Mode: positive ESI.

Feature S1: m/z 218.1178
143.073=0.01, 144.081=0.43 (C10H10N+ (loss of C3H6O2)), 145.088=0.01, 158.096=0.13 (C11H12N+ (loss of C2H4O2)), 172.112=0.02, 186.040=0.01
186.091=0.02 (C12H12NO+ (loss of CH4O)), 187.131=0.01, 188.107=0.05 (C12H14NO+ (loss of CH2O)), 200.107=0.04 (C13H14NO+ (loss of H2O)), 218.118=1.00 (C13H16NO2+ (precursor))
Annotation?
The ion is C13H16NO2+. tR 2.2 min.

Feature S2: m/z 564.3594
87.044=0.11 (C4H7O2+), 89.060=1.00 (C4H9O2+), 117.091=0.01 (C6H13O2+), 131.070=0.04 (C6H11O3+), 133.086=0.65 (C6H13O3+), 175.096=0.02 (C8H15O4+)
177.112=0.17 (C8H17O4+), 221.138=0.03 (C10H21O5+), 283.175=0.01, 547.332=0.06 (C24H51O13+ (loss of NH3))
Identity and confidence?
C24H50O13, seen as [M+NH4]+. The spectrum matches dodecaethylene glycol, OCCOCCOCCOCCOCCOCCOCCOCCOCCOCCOCCOCCO (MSI level 2). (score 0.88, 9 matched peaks). tR 2.3 min.

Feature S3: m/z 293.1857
99.044=0.02, 113.060=0.02, 120.080=0.03, 134.097=0.23 (C9H12N+), 146.097=0.01, 147.092=0.03
148.112=0.02, 158.118=0.05 (C8H16NO2+), 159.065=0.02, 160.112=0.01, 172.097=0.01, 174.092=0.01
176.107=0.01, 188.107=0.08 (C12H14NO+), 216.102=1.00 (C13H14NO2+ (loss of C3H11NO)), 220.133=0.01, 232.134=0.01, 248.128=0.05 (C14H18NO3+ (loss of C2H7N))
262.084=0.04, 275.140=0.03, 275.175=0.02, 293.186=0.54 (C16H25N2O3+ (precursor))
Identity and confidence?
Ion formula probably C16H25N2O3+. tR 2.3 min.

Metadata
Organism: Homo sapiens
Acquired on: Q Exactive
Study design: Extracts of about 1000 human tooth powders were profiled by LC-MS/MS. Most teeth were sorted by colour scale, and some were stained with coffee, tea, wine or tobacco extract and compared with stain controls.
Preparation in this study: Tooth powder extracted with methanol-water (1:1); internal standards sulfamethizole and sulfachloropyridazine; reverse phase C18 LC, ESI positive, Q Exactive.
Extract: methanol-water (1:1)
Material: tooth powder
Method: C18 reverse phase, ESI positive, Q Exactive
Clinical group: no disease reported
Title: phase2 1000 teeth
Repository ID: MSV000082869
